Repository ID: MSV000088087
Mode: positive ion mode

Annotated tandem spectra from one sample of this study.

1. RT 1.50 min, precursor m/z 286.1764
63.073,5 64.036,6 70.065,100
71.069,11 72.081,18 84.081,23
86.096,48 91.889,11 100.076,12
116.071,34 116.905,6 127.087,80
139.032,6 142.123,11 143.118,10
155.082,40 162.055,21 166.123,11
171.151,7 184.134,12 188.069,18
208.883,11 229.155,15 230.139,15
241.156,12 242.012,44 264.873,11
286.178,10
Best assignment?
Likely formula C13H23N3O4 ([M+H]+, ion C13H24N3O4+).
Fragment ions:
  286.178 C13H24N3O4+ precursor
  241.156 C12H21N2O3+
  230.139 C11H20NO4+
  229.155 C11H21N2O3+
  184.134 C10H18NO2+
  166.123 C10H16NO+
  155.082 C7H11N2O2+
  143.118 C7H15N2O+
  142.123 C8H16NO+
  127.087 C6H11N2O+
  116.071 C5H10NO2+
  100.076 C5H10NO+
  86.096 C5H12N+
  84.081 C5H10N+
  72.081 C4H10N+
  70.065 C4H8N+

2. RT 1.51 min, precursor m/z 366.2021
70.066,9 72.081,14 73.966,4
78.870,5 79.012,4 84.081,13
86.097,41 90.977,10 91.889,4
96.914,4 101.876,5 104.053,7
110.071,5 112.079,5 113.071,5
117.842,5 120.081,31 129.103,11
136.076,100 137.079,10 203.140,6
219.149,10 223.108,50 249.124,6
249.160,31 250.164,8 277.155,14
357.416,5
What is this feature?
Likely formula C18H27N3O5 ([M+H]+, ion C18H28N3O5+).
Fragment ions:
  277.155 C15H21N2O3+
  249.160 C14H21N2O2+
  249.124 C13H17N2O3+
  223.108 C11H15N2O3+
  219.149 C13H19N2O+
  203.140 C9H19N2O3+
  136.076 C8H10NO+
  129.103 C6H13N2O+
  120.081 C8H10N+
  113.071 C5H9N2O+
  110.071 C5H8N3+
  86.097 C5H12N+
  84.081 C5H10N+
  72.081 C4H10N+
  70.066 C4H8N+

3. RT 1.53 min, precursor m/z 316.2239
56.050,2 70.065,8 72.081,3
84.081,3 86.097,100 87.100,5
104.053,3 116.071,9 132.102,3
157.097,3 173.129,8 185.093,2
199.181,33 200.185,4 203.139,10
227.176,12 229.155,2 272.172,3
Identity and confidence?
Likely formula C15H29N3O4 ([M+H]+, ion C15H30N3O4+).
Fragment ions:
  227.176 C12H23N2O2+
  203.139 C9H19N2O3+
  199.181 C11H23N2O+
  173.129 C8H17N2O2+
  116.071 C5H10NO2+
  86.097 C5H12N+
  70.065 C4H8N+

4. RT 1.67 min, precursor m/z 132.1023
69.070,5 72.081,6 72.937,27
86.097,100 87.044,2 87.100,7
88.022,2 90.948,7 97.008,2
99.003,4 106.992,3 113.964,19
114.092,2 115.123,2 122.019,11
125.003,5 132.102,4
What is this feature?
Likely formula C6H13NO2 ([M+H]+, ion C6H14NO2+). Class: Carboxylic acids and derivatives.
Possible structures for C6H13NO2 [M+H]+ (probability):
  0.29 Leucine, CC(C)CC(N)C(=O)O
  0.12 Isoleucine, CCC(C)C(N)C(=O)O
  0.05 Norleucine, CCCCC(N)C(=O)O
  0.54 not listed
Fragment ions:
  132.102 C6H14NO2+ precursor
  86.097 C5H12N+
  72.081 C4H10N+
  69.070 C5H9+

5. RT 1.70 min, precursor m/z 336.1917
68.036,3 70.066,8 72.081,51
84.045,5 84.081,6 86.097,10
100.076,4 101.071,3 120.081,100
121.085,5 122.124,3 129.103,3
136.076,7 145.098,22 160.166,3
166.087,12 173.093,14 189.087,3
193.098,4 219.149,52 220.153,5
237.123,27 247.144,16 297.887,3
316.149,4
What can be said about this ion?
Likely formula C17H25N3O4 ([M+H]+, ion C17H26N3O4+).
Possible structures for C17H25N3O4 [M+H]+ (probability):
  0.45 Phe-Val-Ala, CC(NC(=O)C(NC(=O)C(N)Cc1ccccc1)C(C)C)C(=O)O
  0.08 Phe-Ala-Val, CC(NC(=O)C(N)Cc1ccccc1)C(=O)NC(C(=O)O)C(C)C
  0.47 not listed
Fragment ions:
  247.144 C14H19N2O2+
  237.123 C12H17N2O3+
  219.149 C13H19N2O+
  173.093 C7H13N2O3+
  166.087 C9H12NO2+
  145.098 C6H13N2O2+
  136.076 C8H10NO+
  120.081 C8H10N+
  86.097 C5H12N+
  84.081 C5H10N+
  84.045 C4H6NO+
  72.081 C4H10N+
  70.066 C4H8N+

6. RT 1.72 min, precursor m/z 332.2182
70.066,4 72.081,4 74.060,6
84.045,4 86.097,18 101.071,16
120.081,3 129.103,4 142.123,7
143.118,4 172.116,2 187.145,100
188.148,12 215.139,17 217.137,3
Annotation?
Likely formula C15H29N3O5 ([M+H]+, ion C15H30N3O5+).
Possible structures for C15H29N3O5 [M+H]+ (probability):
  0.16 Thr-Leu-Val, CC(C)CC(NC(=O)C(N)C(C)O)C(=O)NC(C(=O)O)C(C)C
  0.11 Thr-Ile-Val, CCC(C)C(NC(=O)C(N)C(C)O)C(=O)NC(C(=O)O)C(C)C
  0.73 not listed
Fragment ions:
  215.139 C10H19N2O3+
  187.145 C9H19N2O2+
  142.123 C8H16NO+
  101.071 C4H9N2O+
  86.097 C5H12N+
  74.060 C3H8NO+
  72.081 C4H10N+

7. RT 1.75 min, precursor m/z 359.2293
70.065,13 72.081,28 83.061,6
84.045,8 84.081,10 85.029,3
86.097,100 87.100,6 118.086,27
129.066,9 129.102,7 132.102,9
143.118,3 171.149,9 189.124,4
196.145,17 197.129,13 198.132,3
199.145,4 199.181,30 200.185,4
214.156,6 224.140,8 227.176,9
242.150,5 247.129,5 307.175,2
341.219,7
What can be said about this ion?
Likely formula C16H30N4O5 ([M+H]+, ion C16H31N4O5+).
Possible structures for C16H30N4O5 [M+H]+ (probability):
  0.12 Gln-Leu-Val, CC(C)CC(NC(=O)C(N)CCC(N)=O)C(=O)NC(C(=O)O)C(C)C
  0.08 Gln-Ile-Val, CCC(C)C(NC(=O)C(N)CCC(N)=O)C(=O)NC(C(=O)O)C(C)C
  0.80 not listed
Fragment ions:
  341.219 C16H29N4O4+
  247.129 C10H19N2O5+
  242.150 C11H20N3O3+
  227.176 C12H23N2O2+
  224.140 C11H18N3O2+
  214.156 C10H20N3O2+
  199.181 C11H23N2O+
  197.129 C10H17N2O2+
  196.145 C10H18N3O+
  171.149 C9H19N2O+
  132.102 C6H14NO2+
  129.102 C6H13N2O+
  129.066 C5H9N2O2+
  118.086 C5H12NO2+
  86.097 C5H12N+
  84.081 C5H10N+
  84.045 C4H6NO+
  83.061 C4H7N2+
  72.081 C4H10N+
  70.065 C4H8N+

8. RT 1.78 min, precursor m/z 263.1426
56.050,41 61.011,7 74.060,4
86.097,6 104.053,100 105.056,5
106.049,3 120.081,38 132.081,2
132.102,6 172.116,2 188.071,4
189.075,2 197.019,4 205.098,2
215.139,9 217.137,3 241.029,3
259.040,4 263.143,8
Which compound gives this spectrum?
The ion is C11H23N2O3S+. Class: Carboxylic acids and derivatives.
Fragment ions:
  263.143 C11H23N2O3S+ precursor
  215.139 C10H19N2O3+
  132.102 C6H14NO2+
  120.081 C8H10N+
  104.053 C4H10NS+
  86.097 C5H12N+
  61.011 C2H5S+
  56.050 C3H6N+

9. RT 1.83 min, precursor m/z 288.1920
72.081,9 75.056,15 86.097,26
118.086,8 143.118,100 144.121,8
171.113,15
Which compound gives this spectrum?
Likely formula C13H25N3O4 ([M+H]+, ion C13H26N3O4+).
Possible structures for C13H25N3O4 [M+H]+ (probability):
  0.23 Gly-Ile-Val, CCC(C)C(NC(=O)CN)C(=O)NC(C(=O)O)C(C)C
  0.07 Gly-Leu-Val, CC(C)CC(NC(=O)CN)C(=O)NC(C(=O)O)C(C)C
  0.70 not listed
Fragment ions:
  171.113 C8H15N2O2+
  143.118 C7H15N2O+
  118.086 C5H12NO2+
  86.097 C5H12N+
  75.056 C2H7N2O+
  72.081 C4H10N+

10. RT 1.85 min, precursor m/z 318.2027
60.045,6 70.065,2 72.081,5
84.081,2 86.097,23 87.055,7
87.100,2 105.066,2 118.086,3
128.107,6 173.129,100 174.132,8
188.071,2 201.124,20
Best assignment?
Likely formula C14H27N3O5 ([M+H]+, ion C14H28N3O5+).
Possible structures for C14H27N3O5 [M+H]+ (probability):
  0.35 Ser-Ile-Val, CCC(C)C(NC(=O)C(N)CO)C(=O)NC(C(=O)O)C(C)C
  0.11 Ser-Leu-Val, CC(C)CC(NC(=O)C(N)CO)C(=O)NC(C(=O)O)C(C)C
  0.54 not listed
Fragment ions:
  201.124 C9H17N2O3+
  173.129 C8H17N2O2+
  128.107 C7H14NO+
  87.055 C3H7N2O+
  86.097 C5H12N+
  72.081 C4H10N+
  60.045 C2H6NO+

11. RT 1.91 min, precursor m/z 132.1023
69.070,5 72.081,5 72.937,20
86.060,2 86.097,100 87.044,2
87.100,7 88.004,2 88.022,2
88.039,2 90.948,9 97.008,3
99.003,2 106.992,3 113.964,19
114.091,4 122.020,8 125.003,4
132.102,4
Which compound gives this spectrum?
The ion is C6H14NO2+. Class: Carboxylic acids and derivatives. May be an in-source fragment.
Fragment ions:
  132.102 C6H14NO2+ precursor
  114.091 C6H12NO+
  86.097 C5H12N+
  72.081 C4H10N+
  69.070 C5H9+

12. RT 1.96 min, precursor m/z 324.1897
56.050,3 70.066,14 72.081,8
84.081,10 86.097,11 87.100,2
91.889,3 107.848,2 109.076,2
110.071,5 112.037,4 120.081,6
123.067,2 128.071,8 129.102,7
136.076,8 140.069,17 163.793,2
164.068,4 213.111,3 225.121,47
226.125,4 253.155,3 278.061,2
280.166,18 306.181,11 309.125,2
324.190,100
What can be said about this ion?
Likely formula C14H27N3O4 ([M+Na]+, ion C14H27N3NaO4+).
Fragment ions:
  324.190 C14H27N3NaO4+ precursor
  253.155 C13H21N2O3+
  225.121 C9H18N2NaO3+
  164.068 C7H11NNaO2+
  140.069 C5H11NNaO2+
  136.076 C8H10NO+
  129.102 C6H13N2O+
  128.071 C6H10NO2+
  120.081 C8H10N+
  112.037 C3H7NNaO2+
  110.071 C5H8N3+
  109.076 C6H9N2+
  86.097 C5H12N+
  84.081 C5H10N+
  72.081 C4H10N+
  70.066 C4H8N+
  56.050 C3H6N+

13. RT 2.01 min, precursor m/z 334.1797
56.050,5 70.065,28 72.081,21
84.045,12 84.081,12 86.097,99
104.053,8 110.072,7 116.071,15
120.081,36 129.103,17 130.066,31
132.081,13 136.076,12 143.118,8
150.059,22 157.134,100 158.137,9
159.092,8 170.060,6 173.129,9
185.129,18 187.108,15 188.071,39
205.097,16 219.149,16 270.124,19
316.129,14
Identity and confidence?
Likely formula C14H27N3O4S ([M+H]+, ion C14H28N3O4S+).
Possible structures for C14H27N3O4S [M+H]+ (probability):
  0.30 Ala-Ile-Met, CCC(C)C(NC(=O)C(C)N)C(=O)NC(CCSC)C(=O)O
  0.08 Ala-Leu-Met, CSCCC(NC(=O)C(CC(C)C)NC(=O)C(C)N)C(=O)O
  0.62 not listed
Fragment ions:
  219.149 C13H19N2O+
  205.097 C11H13N2O2+
  187.108 C8H15N2O3+
  185.129 C9H17N2O2+
  173.129 C8H17N2O2+
  159.092 C10H11N2+
  157.134 C8H17N2O+
  150.059 C5H12NO2S+
  143.118 C7H15N2O+
  136.076 C8H10NO+
  132.081 C9H10N+
  130.066 C9H8N+
  129.103 C6H13N2O+
  120.081 C8H10N+
  116.071 C5H10NO2+
  110.072 C5H8N3+
  104.053 C4H10NS+
  86.097 C5H12N+
  84.081 C5H10N+
  84.045 C4H6NO+
  72.081 C4H10N+
  70.065 C4H8N+
  56.050 C3H6N+

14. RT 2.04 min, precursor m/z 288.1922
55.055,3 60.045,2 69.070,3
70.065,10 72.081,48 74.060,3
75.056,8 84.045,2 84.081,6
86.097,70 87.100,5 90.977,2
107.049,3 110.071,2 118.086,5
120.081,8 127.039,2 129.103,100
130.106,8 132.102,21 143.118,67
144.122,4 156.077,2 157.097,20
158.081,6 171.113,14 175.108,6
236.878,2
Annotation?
Likely formula C13H25N3O4 ([M+H]+, ion C13H26N3O4+).
Possible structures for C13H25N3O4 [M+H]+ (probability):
  0.32 Gly-Val-Leu, CC(C)CC(NC(=O)C(NC(=O)CN)C(C)C)C(=O)O
  0.07 Gly-Val-Ile, CCC(C)C(NC(=O)C(NC(=O)CN)C(C)C)C(=O)O
  0.61 not listed
Fragment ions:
  175.108 C7H15N2O3+
  171.113 C8H15N2O2+
  158.081 C7H12NO3+
  157.097 C7H13N2O2+
  143.118 C7H15N2O+
  132.102 C6H14NO2+
  129.103 C6H13N2O+
  120.081 C8H10N+
  118.086 C5H12NO2+
  86.097 C5H12N+
  84.081 C5H10N+
  75.056 C2H7N2O+
  72.081 C4H10N+
  70.065 C4H8N+

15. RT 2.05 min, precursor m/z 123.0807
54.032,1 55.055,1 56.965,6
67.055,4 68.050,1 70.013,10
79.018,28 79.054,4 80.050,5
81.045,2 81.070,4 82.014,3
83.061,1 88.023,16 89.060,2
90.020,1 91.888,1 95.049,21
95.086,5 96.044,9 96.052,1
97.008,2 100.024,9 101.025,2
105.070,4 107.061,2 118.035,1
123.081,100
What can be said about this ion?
Likely formula C8H10O ([M+H]+, ion C8H11O+).
Fragment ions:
  123.081 C8H11O+ precursor
  105.070 C8H9+
  95.086 C7H11+
  95.049 C6H7O+
  81.070 C6H9+
  79.054 C6H7+
  79.018 C5H3O+
  67.055 C5H7+
  55.055 C4H7+

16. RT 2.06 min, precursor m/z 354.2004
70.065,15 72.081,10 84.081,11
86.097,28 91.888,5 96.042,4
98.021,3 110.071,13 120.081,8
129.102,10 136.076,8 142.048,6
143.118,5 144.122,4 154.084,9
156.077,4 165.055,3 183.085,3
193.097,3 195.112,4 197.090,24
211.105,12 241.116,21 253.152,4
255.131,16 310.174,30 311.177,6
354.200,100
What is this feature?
Likely formula C15H29N3O5 ([M+Na]+, ion C15H29N3NaO5+).
Fragment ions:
  354.200 C15H29N3NaO5+ precursor
  310.174 C13H25N3NaO4+
  255.131 C10H20N2NaO4+
  253.152 C11H22N2NaO3+
  241.116 C9H18N2NaO4+
  211.105 C8H16N2NaO3+
  197.090 C7H14N2NaO3+
  195.112 C8H16N2NaO2+
  193.097 C10H13N2O2+
  165.055 C9H9O3+
  156.077 C6H10N3O2+
  154.084 C6H13NNaO2+
  143.118 C7H15N2O+
  142.048 C4H9NNaO3+
  136.076 C8H10NO+
  129.102 C6H13N2O+
  120.081 C8H10N+
  110.071 C5H8N3+
  98.021 C2H5NNaO2+
  96.042 C3H7NNaO+
  86.097 C5H12N+
  84.081 C5H10N+
  72.081 C4H10N+
  70.065 C4H8N+

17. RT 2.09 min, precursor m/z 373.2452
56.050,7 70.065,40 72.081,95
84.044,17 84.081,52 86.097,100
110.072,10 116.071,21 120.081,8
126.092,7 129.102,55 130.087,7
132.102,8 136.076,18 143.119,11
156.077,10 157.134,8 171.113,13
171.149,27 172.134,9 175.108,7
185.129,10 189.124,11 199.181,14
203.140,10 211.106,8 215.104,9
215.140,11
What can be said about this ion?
Likely formula C17H32N4O5 ([M+H]+, ion C17H33N4O5+).
Fragment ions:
  215.140 C10H19N2O3+
  215.104 C9H15N2O4+
  203.140 C9H19N2O3+
  199.181 C11H23N2O+
  189.124 C8H17N2O3+
  185.129 C9H17N2O2+
  175.108 C7H15N2O3+
  172.134 C9H18NO2+
  171.149 C9H19N2O+
  171.113 C8H15N2O2+
  157.134 C8H17N2O+
  156.077 C6H10N3O2+
  143.119 C7H15N2O+
  136.076 C8H10NO+
  132.102 C6H14NO2+
  130.087 C6H12NO2+
  129.102 C6H13N2O+
  126.092 C7H12NO+
  120.081 C8H10N+
  116.071 C5H10NO2+
  110.072 C5H8N3+
  86.097 C5H12N+
  84.081 C5H10N+
  84.044 C4H6NO+
  72.081 C4H10N+
  70.065 C4H8N+
  56.050 C3H6N+

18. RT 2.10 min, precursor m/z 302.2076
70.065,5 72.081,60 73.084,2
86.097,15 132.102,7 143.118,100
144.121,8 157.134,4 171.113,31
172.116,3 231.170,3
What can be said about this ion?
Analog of H-Leu-Ile-OH (CCC(C)C(NC(=O)C(N)CC(C)C)C(=O)O); mass difference +57.0215, +C2H3NO. 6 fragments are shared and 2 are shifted. Likely C14H27N3O4, observed as [M+H]+. The link is tentative.
Fragment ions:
  143.118 C7H15N2O+
  132.102 C6H14NO2+
  86.097 C5H12N+
  72.081 C4H10N+
  70.065 C4H8N+

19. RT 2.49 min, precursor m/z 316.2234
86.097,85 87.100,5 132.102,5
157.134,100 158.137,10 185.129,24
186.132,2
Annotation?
Likely formula C15H29N3O4 ([M+H]+, ion C15H30N3O4+).
Possible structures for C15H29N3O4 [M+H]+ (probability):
  0.08 Ala-Ile-Ile, CCC(C)C(NC(=O)C(NC(=O)C(C)N)C(C)CC)C(=O)O
  0.06 Ala-Ile-Leu, CCC(C)C(NC(=O)C(C)N)C(=O)NC(CC(C)C)C(=O)O
  0.05 Ala-Leu-Ile, CCC(C)C(NC(=O)C(CC(C)C)NC(=O)C(C)N)C(=O)O
  0.03 Ala-Leu-Leu, CC(C)CC(NC(=O)C(CC(C)C)NC(=O)C(C)N)C(=O)O
  0.78 not listed
Fragment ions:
  185.129 C9H17N2O2+
  157.134 C8H17N2O+
  132.102 C6H14NO2+
  86.097 C5H12N+

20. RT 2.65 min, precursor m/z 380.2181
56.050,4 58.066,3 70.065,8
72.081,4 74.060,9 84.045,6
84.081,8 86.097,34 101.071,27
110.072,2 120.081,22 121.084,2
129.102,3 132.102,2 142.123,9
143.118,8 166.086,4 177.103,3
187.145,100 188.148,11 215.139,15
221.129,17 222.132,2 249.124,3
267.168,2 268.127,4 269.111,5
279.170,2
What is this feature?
Likely formula C19H29N3O5 ([M+H]+, ion C19H30N3O5+).
Possible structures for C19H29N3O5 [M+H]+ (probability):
  0.44 Thr-Ile-Phe, CCC(C)C(NC(=O)C(N)C(C)O)C(=O)NC(Cc1ccccc1)C(=O)O
  0.07 Thr-Leu-Phe, CC(C)CC(NC(=O)C(N)C(C)O)C(=O)NC(Cc1ccccc1)C(=O)O
  0.49 not listed
Fragment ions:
  221.129 C12H17N2O2+
  215.139 C10H19N2O3+
  187.145 C9H19N2O2+
  143.118 C7H15N2O+
  142.123 C8H16NO+
  120.081 C8H10N+
  101.071 C4H9N2O+
  86.097 C5H12N+
  84.081 C5H10N+
  84.045 C4H6NO+
  74.060 C3H8NO+
  70.065 C4H8N+
  56.050 C3H6N+

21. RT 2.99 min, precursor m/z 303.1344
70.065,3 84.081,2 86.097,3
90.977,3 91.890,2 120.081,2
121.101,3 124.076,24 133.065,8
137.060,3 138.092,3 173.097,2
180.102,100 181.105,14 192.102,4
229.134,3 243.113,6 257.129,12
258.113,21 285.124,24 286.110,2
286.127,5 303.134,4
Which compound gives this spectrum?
The ion is C16H19N2O4+.
Fragment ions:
  303.134 C16H19N2O4+ precursor
  285.124 C16H17N2O3+
  258.113 C15H16NO3+
  257.129 C15H17N2O2+
  243.113 C14H15N2O2+
  192.102 C11H14NO2+
  180.102 C10H14NO2+
  133.065 C9H9O+
  124.076 C7H10NO+

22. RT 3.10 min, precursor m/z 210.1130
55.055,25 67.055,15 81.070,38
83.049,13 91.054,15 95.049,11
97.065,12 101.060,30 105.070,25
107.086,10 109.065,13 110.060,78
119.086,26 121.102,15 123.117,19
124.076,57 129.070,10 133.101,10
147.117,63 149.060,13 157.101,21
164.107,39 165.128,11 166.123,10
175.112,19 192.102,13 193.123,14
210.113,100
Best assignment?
The ion is C11H16NO3+.
Fragment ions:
  210.113 C11H16NO3+ precursor
  192.102 C11H14NO2+
  166.123 C10H16NO+
  164.107 C10H14NO+
  149.060 C9H9O2+
  133.101 C10H13+
  129.070 C10H9+
  124.076 C7H10NO+
  123.117 C9H15+
  121.102 C9H13+
  119.086 C9H11+
  110.060 C6H8NO+
  109.065 C7H9O+
  107.086 C8H11+
  105.070 C8H9+
  101.060 C5H9O2+
  97.065 C6H9O+
  95.049 C6H7O+
  91.054 C7H7+
  83.049 C5H7O+
  81.070 C6H9+
  67.055 C5H7+
  55.055 C4H7+
